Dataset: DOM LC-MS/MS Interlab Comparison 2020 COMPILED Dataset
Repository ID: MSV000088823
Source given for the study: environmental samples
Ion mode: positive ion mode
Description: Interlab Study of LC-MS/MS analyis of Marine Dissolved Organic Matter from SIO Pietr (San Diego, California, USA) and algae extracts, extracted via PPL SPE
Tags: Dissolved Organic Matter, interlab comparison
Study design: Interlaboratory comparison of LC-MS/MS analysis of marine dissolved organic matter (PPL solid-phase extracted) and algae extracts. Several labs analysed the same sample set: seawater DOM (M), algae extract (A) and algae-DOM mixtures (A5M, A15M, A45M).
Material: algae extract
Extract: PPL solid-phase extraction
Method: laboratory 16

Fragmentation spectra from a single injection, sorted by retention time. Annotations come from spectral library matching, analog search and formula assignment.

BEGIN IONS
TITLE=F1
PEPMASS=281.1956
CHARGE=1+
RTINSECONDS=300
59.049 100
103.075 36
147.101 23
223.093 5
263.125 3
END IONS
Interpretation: Likely formula C13H28O6 ([M+H]+, ion C13H29O6+). Likely class: Organooxygen compounds. Confidence 0.99.
Fragment ions: 59.049 C3H7O+; 103.075 C5H11O2+; 147.101 C7H15O3+
Ranked candidates for C13H28O6 [M+H]+: 0.06 COCCOCCOCCOCC(C)OCCOC (in silico); 0.06 COCCOCCOCCOCC(C)OCC(C)O (in silico); 0.88 not listed

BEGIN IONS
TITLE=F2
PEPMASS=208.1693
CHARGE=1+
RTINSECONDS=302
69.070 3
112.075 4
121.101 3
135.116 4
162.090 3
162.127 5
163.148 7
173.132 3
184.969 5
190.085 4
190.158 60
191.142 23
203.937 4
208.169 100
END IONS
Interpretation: Tentative composition C13H22NO+. Confidence 0.78.
Fragment ions: 69.070 C5H9+; 112.075 C6H10NO+ loss of C7H12; 121.101 C9H13+ loss of C4H9NO; 135.116 C10H15+ loss of C3H7NO; 162.127 C11H16N+ loss of C2H6O; 163.148 C12H19+ loss of CH3NO; 173.132 C13H17+ loss of H2O + NH3; 190.158 C13H20N+ loss of H2O; 191.142 C13H19O+ loss of NH3; 208.169 precursor

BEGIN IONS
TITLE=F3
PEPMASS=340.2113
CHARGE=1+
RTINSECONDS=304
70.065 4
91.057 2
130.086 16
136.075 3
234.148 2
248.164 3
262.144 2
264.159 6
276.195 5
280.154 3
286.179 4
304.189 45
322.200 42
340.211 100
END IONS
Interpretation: The ion is C18H30NO5+. Confidence 1.00.
Fragment ions: 70.065 C4H8N+; 130.086 C6H12NO2+; 136.075 C8H10NO+; 234.148 C14H20NO2+; 248.164 C15H22NO2+ loss of C3H8O3; 262.144 C15H20NO3+ loss of C3H10O2; 264.159 C15H22NO3+ loss of C3H8O2; 276.195 C17H26NO2+ loss of CH2O2 + H2O; 280.154 C15H22NO4+ loss of C3H8O; 286.179 C18H24NO2+ loss of 3 H2O; 304.189 C18H26NO3+ loss of 2 H2O; 322.200 C18H28NO4+ loss of H2O; 340.211 precursor

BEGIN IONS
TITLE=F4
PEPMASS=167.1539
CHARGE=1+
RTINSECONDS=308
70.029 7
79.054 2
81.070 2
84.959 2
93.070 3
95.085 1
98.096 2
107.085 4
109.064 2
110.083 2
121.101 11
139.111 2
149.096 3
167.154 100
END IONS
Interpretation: The ion is C10H19N2+. Confidence 0.94.
Fragment ions: 79.054 C6H7+ loss of C4H12N2; 81.070 C6H9+ loss of C4H10N2; 93.070 C7H9+ loss of C3H10N2; 95.085 C7H11+ loss of C3H8N2; 98.096 C6H12N+ loss of C4H7N; 107.085 C8H11+ loss of C2H8N2; 121.101 C9H13+ loss of CH6N2; 167.154 precursor

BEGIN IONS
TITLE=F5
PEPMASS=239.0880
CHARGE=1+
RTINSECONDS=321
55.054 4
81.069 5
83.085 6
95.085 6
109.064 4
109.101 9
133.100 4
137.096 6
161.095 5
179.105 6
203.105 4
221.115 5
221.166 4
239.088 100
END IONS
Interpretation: The ion is C10H16NaO5+. Another ion of the same compound would help confirm this. Confidence 0.93.
Fragment ions: 55.054 C4H7+; 81.069 C6H9+; 83.085 C6H11+; 95.085 C7H11+; 109.064 C7H9O+; 109.101 C8H13+; 137.096 C9H13O+; 239.088 precursor

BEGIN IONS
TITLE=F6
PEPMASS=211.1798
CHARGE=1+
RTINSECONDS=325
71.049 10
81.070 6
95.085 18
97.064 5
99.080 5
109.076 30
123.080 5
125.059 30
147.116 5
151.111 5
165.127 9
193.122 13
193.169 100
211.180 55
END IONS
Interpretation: Likely formula C12H22N2O ([M+H]+, ion C12H23N2O+). Confidence 0.79.
Fragment ions: 71.049 C4H7O+; 81.070 C6H9+; 95.085 C7H11+; 97.064 C6H9O+; 99.080 C6H11O+; 109.076 C6H9N2+; 123.080 C8H11O+ loss of C4H12N2; 147.116 C11H15+ loss of CH8N2O; 151.111 C10H15O+ loss of C2H8N2; 165.127 C11H17O+ loss of CH6N2; 193.169 C12H21N2+ loss of H2O; 211.180 precursor

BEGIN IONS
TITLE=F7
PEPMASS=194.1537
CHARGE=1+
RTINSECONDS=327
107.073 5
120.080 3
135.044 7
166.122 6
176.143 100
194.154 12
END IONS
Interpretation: Likely formula C12H19NO ([M+H]+, ion C12H20NO+). Confidence 0.98.
Fragment ions: 166.122 C10H16NO+ loss of C2H4; 176.143 C12H18N+ loss of H2O; 194.154 precursor
Ranked candidates for C12H19NO [M+H]+: 0.21 Etafedrine, CCN(C)C(C)C(O)c1ccccc1; 0.06 2-(methylamino)-1-(4-propan-2-ylphenyl)ethanol, CNCC(O)c1ccc(C(C)C)cc1; 0.03 2-(butylamino)-1-phenylethanol, CCCCNCC(O)c1ccccc1; 0.70 not listed

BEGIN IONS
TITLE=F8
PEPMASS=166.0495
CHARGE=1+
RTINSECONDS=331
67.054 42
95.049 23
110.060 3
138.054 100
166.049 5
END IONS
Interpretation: The ion is C8H8NO3+. Confidence 0.99.
Fragment ions: 67.054 C5H7+ loss of C3HNO3; 95.049 C6H7O+ loss of C2HNO2; 138.054 C7H8NO2+ loss of CO; 166.049 precursor

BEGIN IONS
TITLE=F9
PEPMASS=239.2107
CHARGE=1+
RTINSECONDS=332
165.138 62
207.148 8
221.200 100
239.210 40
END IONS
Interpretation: Likely formula C14H26N2O ([M+H]+, ion C14H27N2O+). Confidence 0.86.
Fragment ions: 165.138 C10H17N2+ loss of C4H10O; 221.200 C14H25N2+ loss of H2O; 239.210 precursor

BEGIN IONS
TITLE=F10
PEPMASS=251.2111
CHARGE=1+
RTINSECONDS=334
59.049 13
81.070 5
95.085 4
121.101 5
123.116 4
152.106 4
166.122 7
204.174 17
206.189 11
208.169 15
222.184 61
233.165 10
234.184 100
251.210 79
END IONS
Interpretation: The ion is C15H27N2O+. Confidence 0.95.
Fragment ions: 59.049 C3H7O+; 81.070 C6H9+; 121.101 C9H13+; 166.122 C10H16NO+ loss of C5H11N; 204.174 C14H22N+ loss of CH5NO; 206.189 C14H24N+ loss of CH3NO; 208.169 C13H22NO+ loss of C2H5N; 222.184 C14H24NO+ loss of CH3N; 234.184 C15H24NO+ loss of NH3; 251.210 precursor

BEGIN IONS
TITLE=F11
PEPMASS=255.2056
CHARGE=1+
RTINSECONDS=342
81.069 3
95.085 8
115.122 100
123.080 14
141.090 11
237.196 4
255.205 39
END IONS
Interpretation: The ion is C14H27N2O2+. Confidence 0.99.
Fragment ions: 95.085 C7H11+; 115.122 C6H15N2+; 123.080 C8H11O+; 141.090 C8H13O2+; 255.205 precursor

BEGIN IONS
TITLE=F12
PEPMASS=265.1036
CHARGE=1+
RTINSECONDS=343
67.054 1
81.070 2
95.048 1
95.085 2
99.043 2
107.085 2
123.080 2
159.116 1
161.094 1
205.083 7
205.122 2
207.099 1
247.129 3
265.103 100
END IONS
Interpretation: Likely formula C12H18O5 ([M+Na]+, ion C12H18NaO5+). Confidence 0.94.
Fragment ions: 67.054 C5H7+; 81.070 C6H9+; 95.048 C6H7O+; 95.085 C7H11+; 99.043 C5H7O2+; 107.085 C8H11+; 123.080 C8H11O+; 161.094 C9H14NaO+; 205.083 C10H14NaO3+ loss of C2H4O2; 207.099 C10H16NaO3+ loss of C2H2O2; 265.103 precursor

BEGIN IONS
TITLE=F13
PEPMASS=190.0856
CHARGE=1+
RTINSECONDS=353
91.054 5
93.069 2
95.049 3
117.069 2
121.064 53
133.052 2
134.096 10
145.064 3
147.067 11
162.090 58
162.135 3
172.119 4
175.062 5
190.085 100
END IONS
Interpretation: The ion is C11H12NO2+. Confidence 1.00.
Fragment ions: 91.054 C7H7+ loss of C4H5NO2; 95.049 C6H7O+ loss of C5H5NO; 117.069 C9H9+ loss of C2H3NO2; 121.064 C8H9O+ loss of C3H3NO; 134.096 C9H12N+ loss of C2O2; 145.064 C10H9O+ loss of CH3NO; 147.067 C9H9NO+•; 162.090 C10H12NO+ loss of CO; 190.085 precursor

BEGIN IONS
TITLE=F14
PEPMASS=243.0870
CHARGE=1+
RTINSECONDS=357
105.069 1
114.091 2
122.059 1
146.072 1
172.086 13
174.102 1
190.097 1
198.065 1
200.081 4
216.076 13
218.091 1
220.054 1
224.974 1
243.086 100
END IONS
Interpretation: Putatively lumichrome (C12H10N4O2, [M+H]+): Cc1cc2nc3nc(O)nc(O)c3nc2cc1C. Class: Organoheterocyclic compounds > Pteridines and derivatives.
Fragment ions: 172.086 C10H10N3+ loss of C2HNO2; 198.065 C11H8N3O+ loss of CH3NO; 200.081 C11H10N3O+ loss of HNCO; 216.076 C11H10N3O2+ loss of HCN; 243.086 precursor

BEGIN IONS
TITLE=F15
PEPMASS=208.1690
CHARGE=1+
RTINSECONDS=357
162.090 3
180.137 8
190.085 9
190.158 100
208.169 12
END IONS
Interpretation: Likely formula C13H21NO ([M+H]+, ion C13H22NO+). Confidence 0.95.
Fragment ions: 180.137 C11H18NO+ loss of C2H4; 190.158 C13H20N+ loss of H2O; 208.169 precursor
Ranked candidates for C13H21NO [M+H]+: 0.06 2-(pentan-2-ylamino)-1-phenylethanol, CCCC(C)NCC(O)c1ccccc1; 0.03 2-(pentylamino)-1-phenylethanol, CCCCCNCC(O)c1ccccc1; 0.03 2-(3-methylbutylamino)-1-phenylethanol, CC(C)CCNCC(O)c1ccccc1; 0.88 not listed

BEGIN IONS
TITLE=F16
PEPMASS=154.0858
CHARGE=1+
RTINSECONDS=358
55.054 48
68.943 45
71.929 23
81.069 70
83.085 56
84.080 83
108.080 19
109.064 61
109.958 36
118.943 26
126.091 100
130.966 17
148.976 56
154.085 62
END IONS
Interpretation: The ion is C8H12NO2+. Confidence 1.00.
Fragment ions: 55.054 C4H7+ loss of C4H5NO2; 81.069 C6H9+ loss of C2H3NO2; 83.085 C6H11+ loss of C2HNO2; 84.080 C5H10N+ loss of C3H2O2; 108.080 C7H10N+ loss of CH2O2; 109.064 C7H9O+ loss of CH3NO; 126.091 C7H12NO+ loss of CO; 154.085 precursor

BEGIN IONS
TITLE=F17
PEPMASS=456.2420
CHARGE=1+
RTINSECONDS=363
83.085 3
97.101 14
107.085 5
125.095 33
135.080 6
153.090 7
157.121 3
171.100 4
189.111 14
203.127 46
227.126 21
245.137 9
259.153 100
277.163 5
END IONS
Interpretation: Likely formula C19H34O11 ([M+NH4]+, ion C19H38NO11+). Likely class: Glycerolipids. Confidence 1.00.
Fragment ions: 97.101 C7H13+; 107.085 C8H11+; 125.095 C8H13O+; 135.080 C9H11O+; 153.090 C9H13O2+; 171.100 C9H15O3+; 189.111 C9H17O4+; 203.127 C10H19O4+; 227.126 C12H19O4+; 245.137 C12H21O5+; 259.153 C13H23O5+

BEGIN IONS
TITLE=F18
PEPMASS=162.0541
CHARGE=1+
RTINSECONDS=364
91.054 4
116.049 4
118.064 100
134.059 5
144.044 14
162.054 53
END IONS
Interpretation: Indole-3-carboxylic acid, C9H7NO2, [M+H]+, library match (level 2). SMILES O=C(O)c1c[nH]c2ccccc12. Class: Indoles and derivatives.
Fragment ions: 91.054 C7H7+ loss of C2HNO2; 116.049 C8H6N+ loss of CH2O2; 118.064 C8H8N+ loss of CO2; 134.059 C8H8NO+ loss of CO; 144.044 C9H6NO+ loss of H2O; 162.054 precursor

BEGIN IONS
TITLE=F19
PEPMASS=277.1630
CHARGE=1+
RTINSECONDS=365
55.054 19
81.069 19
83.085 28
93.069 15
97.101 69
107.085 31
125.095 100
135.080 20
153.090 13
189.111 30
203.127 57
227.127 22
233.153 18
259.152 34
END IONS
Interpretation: Likely formula C13H24O6 ([M+H]+, ion C13H25O6+). Confidence 0.96.
Fragment ions: 55.054 C4H7+; 81.069 C6H9+; 83.085 C6H11+; 93.069 C7H9+; 97.101 C7H13+; 107.085 C8H11+; 125.095 C8H13O+; 135.080 C9H11O+; 189.111 C9H17O4+ loss of C4H8O2; 203.127 C10H19O4+ loss of C3H6O2; 227.127 C12H19O4+ loss of CH6O2
Ranked candidates for C13H24O6 [M+H]+: 0.14 9-O-(2,3-dihydroxypropyl) 1-O-methyl nonanedioate, COC(=O)CCCCCCCC(=O)OCC(O)CO (in silico); 0.86 not listed

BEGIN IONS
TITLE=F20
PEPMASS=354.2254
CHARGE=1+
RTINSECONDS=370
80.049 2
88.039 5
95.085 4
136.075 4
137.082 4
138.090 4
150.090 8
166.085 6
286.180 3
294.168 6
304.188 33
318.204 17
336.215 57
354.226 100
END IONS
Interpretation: Likely formula C19H31NO5 ([M+H]+, ion C19H32NO5+). Confidence 0.94.
Fragment ions: 80.049 C5H6N+; 88.039 C3H6NO2+; 95.085 C7H11+; 136.075 C8H10NO+; 138.090 C8H12NO+; 150.090 C9H12NO+; 166.085 C9H12NO2+; 286.180 C18H24NO2+ loss of CH8O3; 294.168 C16H24NO4+ loss of C3H8O; 336.215 C19H30NO4+ loss of H2O; 354.226 precursor
